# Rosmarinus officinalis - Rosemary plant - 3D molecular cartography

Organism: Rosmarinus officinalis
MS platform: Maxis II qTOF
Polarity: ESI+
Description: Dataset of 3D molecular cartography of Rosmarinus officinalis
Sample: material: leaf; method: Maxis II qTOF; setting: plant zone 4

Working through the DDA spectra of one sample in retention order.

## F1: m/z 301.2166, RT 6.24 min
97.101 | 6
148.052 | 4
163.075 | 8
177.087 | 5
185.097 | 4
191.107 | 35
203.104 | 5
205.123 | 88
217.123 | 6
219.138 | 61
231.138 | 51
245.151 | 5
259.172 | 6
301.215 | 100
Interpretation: Ion formula C20H29O2+; adduct and structure open. Confidence 1.00.
Ranked candidates for C20H28O2 [M+H]+: 9% C=C(C)c1cc2c(c(OC)c1O)C1(C)CCCC(C)(C)C1C2 | 3% COc1c(C(C)C)cc2c(c1O)C1=C(CC2)C(C)(C)CCC1 (in silico) | 88% not listed

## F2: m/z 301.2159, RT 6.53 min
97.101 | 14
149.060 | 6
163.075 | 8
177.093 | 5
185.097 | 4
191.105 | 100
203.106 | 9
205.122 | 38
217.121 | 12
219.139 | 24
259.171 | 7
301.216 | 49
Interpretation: Ion formula C20H29O2+; adduct and structure open. Likely class: Prenol lipids. Confidence 1.00.
Ranked candidates for C20H28O2 [M+H]+: 8% Sugiol, CC(C)c1cc2c(cc1O)C1(C)CCCC(C)(C)C1CC2=O | 4% CC(C)C1=CC2=C(C(=O)C1=O)C1(C)CCCC(C)(C)C1CC2 | 88% not listed

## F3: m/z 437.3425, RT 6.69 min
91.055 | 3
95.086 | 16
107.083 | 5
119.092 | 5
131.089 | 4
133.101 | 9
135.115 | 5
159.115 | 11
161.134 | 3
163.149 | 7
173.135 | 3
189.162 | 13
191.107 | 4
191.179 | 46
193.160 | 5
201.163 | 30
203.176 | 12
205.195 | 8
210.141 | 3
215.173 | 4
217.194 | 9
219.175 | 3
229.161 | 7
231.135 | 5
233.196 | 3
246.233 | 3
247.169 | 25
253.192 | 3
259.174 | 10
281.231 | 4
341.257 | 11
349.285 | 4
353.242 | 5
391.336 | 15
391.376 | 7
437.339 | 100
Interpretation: Ion formula C30H45O2+; adduct and structure open. Confidence 0.97.

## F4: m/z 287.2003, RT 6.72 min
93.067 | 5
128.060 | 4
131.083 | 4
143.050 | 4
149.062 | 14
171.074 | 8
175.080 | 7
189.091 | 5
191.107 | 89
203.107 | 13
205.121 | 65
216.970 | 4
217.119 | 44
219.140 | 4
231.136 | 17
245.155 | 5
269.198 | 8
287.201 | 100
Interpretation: Ion formula C19H27O2+; adduct and structure open. Confidence 0.97.

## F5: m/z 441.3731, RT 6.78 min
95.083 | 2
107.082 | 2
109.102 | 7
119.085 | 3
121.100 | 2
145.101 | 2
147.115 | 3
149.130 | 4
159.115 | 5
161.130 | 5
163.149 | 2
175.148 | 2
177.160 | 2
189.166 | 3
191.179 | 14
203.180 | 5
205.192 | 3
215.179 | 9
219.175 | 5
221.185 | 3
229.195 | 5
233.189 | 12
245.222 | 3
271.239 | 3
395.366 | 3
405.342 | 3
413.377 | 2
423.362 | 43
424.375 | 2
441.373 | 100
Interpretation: Ion formula C30H49O2+; adduct and structure open. Likely class: Prenol lipids. Confidence 1.00.

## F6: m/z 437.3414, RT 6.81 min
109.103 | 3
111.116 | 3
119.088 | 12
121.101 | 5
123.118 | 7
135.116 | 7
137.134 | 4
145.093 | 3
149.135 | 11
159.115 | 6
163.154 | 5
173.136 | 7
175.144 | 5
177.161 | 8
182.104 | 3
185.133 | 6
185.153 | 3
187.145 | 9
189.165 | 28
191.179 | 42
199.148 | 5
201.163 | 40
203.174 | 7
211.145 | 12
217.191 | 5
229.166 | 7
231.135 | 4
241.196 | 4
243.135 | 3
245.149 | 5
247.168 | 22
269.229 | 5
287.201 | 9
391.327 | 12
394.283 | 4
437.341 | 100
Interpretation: Ion formula C30H45O2+; adduct and structure open. Likely class: Prenol lipids. Confidence 1.00.

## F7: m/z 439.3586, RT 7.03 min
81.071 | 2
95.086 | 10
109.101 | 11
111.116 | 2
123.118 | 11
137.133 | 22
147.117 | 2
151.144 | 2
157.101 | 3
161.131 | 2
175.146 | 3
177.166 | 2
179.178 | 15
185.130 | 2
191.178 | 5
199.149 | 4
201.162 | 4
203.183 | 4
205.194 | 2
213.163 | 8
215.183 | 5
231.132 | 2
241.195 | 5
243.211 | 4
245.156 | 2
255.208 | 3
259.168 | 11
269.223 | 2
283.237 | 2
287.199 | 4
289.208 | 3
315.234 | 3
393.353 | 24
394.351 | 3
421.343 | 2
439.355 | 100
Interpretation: Ion formula C30H47O2+; adduct and structure open. Confidence 1.00.

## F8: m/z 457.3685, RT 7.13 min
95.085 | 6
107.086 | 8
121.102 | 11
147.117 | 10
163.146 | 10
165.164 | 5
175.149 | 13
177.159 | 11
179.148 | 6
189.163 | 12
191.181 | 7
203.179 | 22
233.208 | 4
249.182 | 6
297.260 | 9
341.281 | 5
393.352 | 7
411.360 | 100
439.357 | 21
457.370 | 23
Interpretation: Ion formula C30H49O3+; adduct and structure open. Confidence 1.00.

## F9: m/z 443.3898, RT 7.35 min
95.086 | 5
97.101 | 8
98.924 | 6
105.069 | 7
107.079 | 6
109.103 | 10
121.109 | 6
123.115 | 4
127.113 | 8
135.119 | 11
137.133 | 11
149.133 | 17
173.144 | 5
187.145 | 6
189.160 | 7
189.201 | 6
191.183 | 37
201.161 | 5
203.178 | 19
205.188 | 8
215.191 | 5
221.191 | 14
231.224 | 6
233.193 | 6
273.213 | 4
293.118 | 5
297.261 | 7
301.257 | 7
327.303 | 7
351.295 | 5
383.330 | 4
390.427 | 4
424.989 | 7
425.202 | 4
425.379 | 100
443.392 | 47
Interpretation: Ion formula C30H51O2+; adduct and structure open. Confidence 0.99.
Ranked candidates for C30H50O2 [M+H]+: 6% Faradiol, CC1=CCC2(C)C(O)CC3(C)C(CCC4C5(C)CCC(O)C(C)(C)C5CCC43C)C2C1C | 4% Masticadienediol, CC(=CCCC(C)C1CCC2(C)C3=CCC4C(C)(C)C(O)CCC4(C)C3CCC12C)CO | 90% not listed

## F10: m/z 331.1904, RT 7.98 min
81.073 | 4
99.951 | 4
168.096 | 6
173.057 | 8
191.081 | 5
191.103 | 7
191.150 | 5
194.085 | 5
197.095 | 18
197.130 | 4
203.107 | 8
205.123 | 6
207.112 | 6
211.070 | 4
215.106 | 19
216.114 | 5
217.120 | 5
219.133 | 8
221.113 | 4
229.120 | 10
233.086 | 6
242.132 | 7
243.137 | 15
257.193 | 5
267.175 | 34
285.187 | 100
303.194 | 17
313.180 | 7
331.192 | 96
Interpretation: [M+H]+ of C20H26O4. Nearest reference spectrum carnosol, CC(C)c1cc2c(c(O)c1O)C13CCCC(C)(C)C1CC2OC3=O; the fit is partial, so an isomer is as likely.

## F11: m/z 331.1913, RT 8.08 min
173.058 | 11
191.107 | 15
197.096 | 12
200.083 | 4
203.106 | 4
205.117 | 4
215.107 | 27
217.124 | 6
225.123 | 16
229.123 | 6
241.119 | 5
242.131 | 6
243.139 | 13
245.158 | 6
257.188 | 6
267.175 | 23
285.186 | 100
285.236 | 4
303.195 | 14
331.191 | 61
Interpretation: Level 2: carnosol | C20H26O4 | [M+H]+ | CC(C)c1cc2c(c(O)c1O)C13CCCC(C)(C)C1CC2OC3=O

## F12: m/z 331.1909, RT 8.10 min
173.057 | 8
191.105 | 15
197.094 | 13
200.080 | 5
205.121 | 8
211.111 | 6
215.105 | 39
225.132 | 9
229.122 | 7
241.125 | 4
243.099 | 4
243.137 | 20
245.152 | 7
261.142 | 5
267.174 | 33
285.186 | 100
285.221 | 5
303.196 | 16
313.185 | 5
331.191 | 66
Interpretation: Putatively carnosol (C20H26O4, [M+H]+): CC(C)c1cc2c(c(O)c1O)C13CCCC(C)(C)C1CC2OC3=O
